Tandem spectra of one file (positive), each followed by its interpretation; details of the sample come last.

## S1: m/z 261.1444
strong (>30%): 132.1019 [C6H14NO2+]
medium (5-30%): 130.0499 [C5H8NO3+] 198.1125 [C10H16NO3+] 244.1180 [C11H18NO5+] 261.1446 [precursor]
weak (<5%): 133.1051 142.0499 169.0860 170.1176 199.1158 243.1340 245.1214
Result: Ion formula C11H21N2O5+; adduct and structure open. (p = 1.00). It comes off at 66 s.

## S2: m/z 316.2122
strong (>30%): 102.0915 [C5H12NO+] 316.2122 [precursor]
medium (5-30%): 123.1169 [C9H15+]
weak (<5%): 103.0948 115.0391 124.1202 128.1071 133.0497 184.1697 255.1586
Result: Ion C16H30NO5+, likely [M+H]+ of C16H29NO5; structure open. (p = 0.91). It comes off at 112 s.
Candidates for C16H29NO5 [M+H]+, with the chance of each: COC(=O)CCC(=O)OCCN1C(C)(C)CC(O)CC1(C)C, p=0.11; CC1(C)CC(OC(=O)CCCC(=O)O)CC(C)(C)N1CCO (in silico), p=0.03; COC(=O)CCC(=O)OC1CC(C)(C)N(CCO)C(C)(C)C1 (in silico), p=0.03; not listed, p=0.83

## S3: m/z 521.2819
strong (>30%): 132.1020 [C6H14NO2+] 261.1448 [C11H21N2O5+]
medium (5-30%): 198.1126 [C10H16NO3+] 244.1182 [C11H18NO5+] 262.1484
weak (<5%): 130.0500 133.1052 145.0496 243.1342
Result: Ion formula C22H41N4O10+; adduct and structure open. (p = 0.99). It comes off at 67 s.

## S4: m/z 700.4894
strong (>30%): 120.9663 164.0085 [C2H8NNaO4P+] 226.9518 240.9674 537.4883 559.4701 [C34H64NaO4+]
medium (5-30%): 158.9641 172.9797 376.9426 538.4908 560.4740 657.4468 [C34H67NaO8P+] 658.4537 700.4910 [precursor]
weak (<5%): 123.0418 [C5H8NaO2+] 137.0575 145.9981 224.9939 401.2076 [C18H35NaO6P+] 523.4725 545.4543 577.4824
Result: Ion C36H72NNaO8P+, likely [M+Na]+ of C36H72NO8P; structure open. Class: Glycerophospholipids. (p = 0.95). It comes off at 645 s.

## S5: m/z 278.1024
strong (>30%): 232.0971 [C13H14NO3+] 278.1026 [precursor]
medium (5-30%): 103.0544 [C8H7+] 120.0809 [C8H10N+] 131.0493 [C9H7O+] 149.0601 [C9H9O2+] 186.0915 [C12H12NO+] 213.9229 233.1007 236.9391
weak (<5%): 107.0492 [C7H7O+] 115.0756 121.0843 123.0806 127.0390 130.0499 149.0237 150.0585 213.9794 231.9337 237.1100 254.9495
Result: Ion formula C14H16NO5+; adduct and structure open. (p = 0.99). It comes off at 97 s.

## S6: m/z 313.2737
strong (>30%): 313.2741 [precursor]
medium (5-30%): 109.1014 [C8H13+] 123.1170 [C9H15+] 181.0837 239.2373 [C16H31O+] 257.2477 [C16H33O2+]
weak (<5%): 101.0599 [C5H9O2+] 103.0756 [C5H11O2+] 109.0649 [C7H9O+] 111.0805 [C7H11O+] 111.1169 [C8H15+] 121.1013 [C9H13+] 123.0417 123.0805 [C8H11O+] 137.0962 [C9H13O+] 137.1328 [C10H17+] 149.1328 [C11H17+] 155.0470 169.0862 277.2166 295.2278 298.2749
Result: Ion formula C19H37O3+; adduct and structure open. (p = 0.90). It comes off at 430 s.
Candidates for C19H36O3 [M+H]+, with the chance of each: Glycidyl Palmitate, CCCCCCCCCCCCCCCC(=O)OCC1CO1, p=0.21; not listed, p=0.79

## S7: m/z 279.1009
strong (>30%): 104.0529 [C4H10NS+] 133.0319 [C5H9O2S+] 150.0585 [C5H12NO2S+]
medium (5-30%): 130.0500 [C5H8NO3+] 216.0692 [C9H14NO3S+] 262.0746 [C10H16NO5S+] 279.1013 [precursor]
weak (<5%): 102.0551 [C4H8NO2+] 105.0562 134.0353 151.0620 168.0657 [C8H10NO3+] 170.0635 [C8H12NOS+] 261.0899 [C10H17N2O4S+]
Result: C10H18N2O5S, seen as [M+H]+. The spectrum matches gamma-Glutamylmethionine, CSCCC(N=C(O)CCC(N)C(=O)O)C(=O)O (MSI level 2). No standard was run, so an isomer is possible. It comes off at 36 s.

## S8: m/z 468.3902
strong (>30%): 133.0860 177.1123 283.1754 [C12H27O7+]
medium (5-30%): 195.1229 [C8H19O5+] 239.1491 [C10H23O6+] 368.3524 [C23H46NO2+]
weak (<5%): 109.1011 113.0598 121.1013 123.0418 123.0805 127.0754 130.0865 134.0894 137.0964 151.0966 195.1747 209.0788 221.1389 223.0944 284.1792 459.0740
Result: Ion C24H54NO7+, likely [M+NH4]+ of C24H50O7; structure open. Class: Organooxygen compounds. (p = 0.96). It comes off at 467 s.
Candidates for C24H50O7 [M+NH4]+, with the chance of each: Hexaethylene glycol monododecyl ether, CCCCCCCCCCCCOCCOCCOCCOCCOCCOCCO, p=0.30; CCCCCCCCCCC(C)OCCOCCOCCOCCOCCOCCO (in silico), p=0.07; CC(C)CC(C)CC(CC(C)C)OCCOCCOCCOCCOCCOCCO, p=0.07; not listed, p=0.56

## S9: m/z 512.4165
strong (>30%): 133.0861 [C6H13O3+] 327.2018 [C14H31O8+]
medium (5-30%): 177.1124 [C8H17O4+] 239.1494 [C10H23O6+] 283.1754 [C12H27O7+]
weak (<5%): 109.0649 109.1014 113.0599 115.0754 123.0418 123.0806 123.1172 130.0864 131.0704 134.0892 151.0967 195.1232 209.0786 221.1387 [C10H21O5+] 267.1205 325.1635 328.2054
Result: Ion C26H58NO8+, likely [M+NH4]+ of C26H54O8; structure open. (p = 0.96). It comes off at 467 s.
Candidates for C26H54O8 [M+NH4]+, with the chance of each: Dodecylheptaglycol, CCCCCCCCCCCCOCCOCCOCCOCCOCCOCCOCCO, p=0.38; CCCCCCCCCCC(C)OCCOCCOCCOCCOCCOCCOCCO (in silico), p=0.04; CCCCCCCC(CCCC)OCCOCCOCCOCCOCCOCCOCCO, p=0.04; not listed, p=0.54

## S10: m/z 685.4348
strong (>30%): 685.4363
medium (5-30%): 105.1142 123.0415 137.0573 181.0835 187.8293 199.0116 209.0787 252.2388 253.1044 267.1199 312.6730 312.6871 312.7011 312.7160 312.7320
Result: Unassigned. It comes off at 641 s.

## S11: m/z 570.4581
strong (>30%): 133.0861 [C6H13O3+] 177.1124 [C8H17O4+]
medium (5-30%): 283.1755 [C12H27O7+] 371.2279 [C16H35O9+]
weak (<5%): 109.1013 111.0806 113.0599 123.0418 123.0806 130.0864 131.0704 134.0894 169.0862 175.0966 179.0682 181.0840 197.0790 221.1388 [C10H21O5+] 237.1099 239.1490 327.2020 [C14H31O8+] 372.2316
Result: Ion C29H64NO9+, likely [M+NH4]+ of C29H60O9; structure open. Class: Organooxygen compounds. (p = 0.92). It comes off at 480 s.
Candidates for C29H60O9 [M+NH4]+, with the chance of each: CCCCCCCCCCCC(C)OCCOCCOCCOCCOCCOCCOCCOCCO, p=0.27; CCCCCCCCCCCCCOCCOCCOCCOCCOCCOCCOCCOCCO, p=0.18; not listed, p=0.55

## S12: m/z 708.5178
strong (>30%): 553.4822 [C34H65O5+] 567.4990 [C35H67O5+]
medium (5-30%): 109.1015 [C8H13+] 123.1169 [C9H15+] 239.2373 [C16H31O+] 313.2740 [C19H37O3+] 327.2897 [C20H39O3+] 552.5076 554.4868 568.5023
weak (<5%): 111.1169 113.0599 123.0419 123.0805 125.0600 125.1326 137.1327 156.0421 209.0783 299.2582 315.2533 552.4700
Result: Ion formula C37H75NO9P+; adduct and structure open. (p = 0.94). It comes off at 492 s.

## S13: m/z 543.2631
strong (>30%): 283.1267 [C11H20N2NaO5+]
medium (5-30%): 152.0320 [C5H7NNaO3+] 154.0840 [C6H13NNaO2+] 265.1162 [C11H18N2NaO4+] 284.1303
weak (<5%): 301.1250 412.1563 414.2088
Result: Ion formula C22H40N4NaO10+; adduct and structure open. Class: Carboxylic acids and derivatives. (p = 0.99). It comes off at 69 s.

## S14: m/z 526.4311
strong (>30%): 133.0860 327.2016 [C14H31O8+]
medium (5-30%): 177.1123 283.1753 [C12H27O7+]
weak (<5%): 123.0419 123.0804 130.0866 131.0704 134.0893 178.1157 195.1226 221.1388 239.1492 [C10H23O6+] 328.2045
Result: Ion C27H60NO8+, likely [M+NH4]+ of C27H56O8; structure open. Class: Organooxygen compounds. (p = 0.98). It comes off at 482 s.
Candidates for C27H56O8 [M+NH4]+, with the chance of each: CCCCCCCCCCCCCOCCOCCOCCOCCOCCOCCOCCO, p=0.17; CCCCCCCCCCCC(C)OCCOCCOCCOCCOCCOCCOCCO (in silico), p=0.09; not listed, p=0.74

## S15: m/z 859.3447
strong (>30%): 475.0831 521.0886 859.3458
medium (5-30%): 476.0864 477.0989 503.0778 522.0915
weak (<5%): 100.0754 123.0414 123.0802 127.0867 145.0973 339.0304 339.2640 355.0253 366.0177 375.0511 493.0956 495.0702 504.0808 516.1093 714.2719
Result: Not annotated. It comes off at 480 s.

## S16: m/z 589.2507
strong (>30%): 120.0809 [C8H10N+] 166.0865 [C9H12NO2+] 295.1292 [C14H19N2O5+]
medium (5-30%): 278.1025 [C14H16NO5+] 296.1328
weak (<5%): 130.0500 149.0599 167.0897 186.0914 232.0970 [C13H14NO3+] 277.1185
Result: Ion formula C28H37N4O10+; adduct and structure open. Class: Carboxylic acids and derivatives. (p = 1.00). It comes off at 93 s.

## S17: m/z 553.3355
strong (>30%): 212.1032 [C9H14N3O3+] 229.1550 [C11H21N2O3+] 325.1874 [C15H25N4O4+] 440.2509 [C20H34N5O6+] 553.3348 [precursor]
medium (5-30%): 183.1494 [C10H19N2O+] 211.1442 [C11H19N2O2+] 230.1585 267.1344 308.1617 309.1438 [C15H21N2O5+] 326.1714 [C15H24N3O5+] 343.1982 [C15H27N4O5+]
weak (<5%): 184.1082 [C8H14N3O2+] 195.0764 [C9H11N2O3+] 307.1768 326.1908 377.2185 422.2394 423.2240 441.2532 536.3091
Result: Ion C26H45N6O7+, likely [M+H]+ of C26H44N6O7; structure open. (p = 1.00). It comes off at 163 s.

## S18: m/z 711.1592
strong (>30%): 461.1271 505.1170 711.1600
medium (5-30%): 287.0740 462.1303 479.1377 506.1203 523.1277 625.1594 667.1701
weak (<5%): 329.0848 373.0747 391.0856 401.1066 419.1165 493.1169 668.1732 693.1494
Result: Not annotated. It comes off at 37 s.

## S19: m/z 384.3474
strong (>30%): 303.3050 [C22H39+] 321.3156 [C22H41O+] 338.3422 [C22H44NO+]
medium (5-30%): 109.1013 [C8H13+] 111.0805 [C7H11O+] 111.1170 [C8H15+] 114.0916 [C6H12NO+] 121.1014 [C9H13+] 123.0418 123.1170 [C9H15+] 125.0963 [C8H13O+] 125.1326 [C9H17+] 128.1072 [C7H14NO+] 135.1169 [C10H15+] 137.0575 149.1328 [C11H17+] 163.1485 [C12H19+] 181.0838 183.0631 255.1207 322.3194 339.3458
Result: Ion C23H46NO3+, likely [M+H]+ of C23H45NO3; structure open. (p = 0.98). It comes off at 509 s.

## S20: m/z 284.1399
strong (>30%): 249.1025 [C16H13N2O+] 267.1131 [C16H15N2O2+] 284.1396 [precursor]
medium (5-30%): 237.1024 [C15H13N2O+] 266.1290 [C16H16N3O+] 268.1165
weak (<5%): 197.1286 221.1077 223.1231 225.1601 250.1062
Result: Ion formula C16H18N3O2+; adduct and structure open. (p = 0.97). It comes off at 137 s.

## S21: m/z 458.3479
strong (>30%): 121.0649 [C8H9O+] 133.0860 165.0912 [C10H13O2+] 209.1174 [C12H17O3+] 315.1805 [C16H27O6+]
medium (5-30%): 123.0417 147.0806 [C10H11O+] 177.1123 227.1279 [C12H19O4+] 247.2057 [C17H27O+] 271.1537 [C14H23O5+] 291.2320 316.1836 441.3220 [C25H45O6+]
weak (<5%): 109.1012 123.0804 137.0571 139.0754 166.0945 255.1206 269.1360 292.2354
Result: Ion C25H48NO6+, likely [M+NH4]+ of C25H44O6; structure open. (p = 0.98). It comes off at 463 s.
Candidates for C25H44O6 [M+NH4]+, with the chance of each: CCCCCCC(C)(C)c1ccc(OCCOCCOCCOCCOCCO)cc1, p=0.43; CCCCCCCCCc1ccc(OCCOCCOCCOCCOCCO)cc1, p=0.11; CCCCCC(C)(CC)c1ccc(OCCOCCOCCOCCOCCO)cc1, p=0.04; CCC(C)CCC(CC)c1ccc(OCCOCCOCCOCCOCCO)cc1, p=0.04; not listed, p=0.38

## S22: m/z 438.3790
strong (>30%): 133.0861 239.1492 [C10H23O6+]
medium (5-30%): 151.0966 [C6H15O4+] 177.1123 195.1228 [C8H19O5+] 240.1524
weak (<5%): 101.0599 109.1014 111.0806 113.0597 123.0417 123.0805 123.1169 130.0863 131.0705 134.0894 163.0733 181.0839 193.0837 195.0994 209.0786 267.1206
Result: Ion C23H52NO6+, likely [M+NH4]+ of C23H48O6; structure open. (p = 0.92). It comes off at 483 s.
Candidates for C23H48O6 [M+NH4]+, with the chance of each: 2-[2-[2-[2-(2-tridecoxyethoxy)ethoxy]ethoxy]ethoxy]ethanol, CCCCCCCCCCCCCOCCOCCOCCOCCOCCO, p=0.13; CCCCCCCCCCCC(C)OCCOCCOCCOCCOCCO (in silico), p=0.12; not listed, p=0.75

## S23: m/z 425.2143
strong (>30%): 123.0418 [C5H8NaO2+] 137.0574 [C6H10NaO2+] 181.0836 [C8H14NaO3+] 237.1099 [C11H18NaO4+] 295.1521 [C14H24NaO5+] 425.2147 [precursor]
medium (5-30%): 121.0625 [C6H10NaO+] 177.0888 [C9H14NaO2+] 179.0681 [C8H12NaO3+] 179.1042 [C9H16NaO2+] 193.0835 [C9H14NaO3+] 195.0995 [C9H16NaO3+] 197.0784 [C8H14NaO4+] 209.0784 [C9H14NaO4+] 223.0940 [C10H16NaO4+] 235.1306 [C12H20NaO3+] 251.1253 [C12H20NaO4+] 253.1050 [C11H18NaO5+] 255.1204 [C11H20NaO5+] 293.1358 [C14H22NaO5+] 307.1519 [C15H24NaO5+] 351.1781 [C17H28NaO6+]
Result: Ion C20H34NaO8+, likely [M+Na]+ of C20H34O8; structure open. (p = 0.92). It comes off at 641 s.

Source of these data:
Sample origin: Streptomyces sp.
Acquired on: Q Exactive
Study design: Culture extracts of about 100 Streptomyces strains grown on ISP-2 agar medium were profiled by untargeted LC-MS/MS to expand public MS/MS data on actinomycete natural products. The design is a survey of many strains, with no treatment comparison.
Extract: methanol
Method: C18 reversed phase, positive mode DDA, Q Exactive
Material: culture extract
Time: 14 days
Medium: ISP-2 agar
Study: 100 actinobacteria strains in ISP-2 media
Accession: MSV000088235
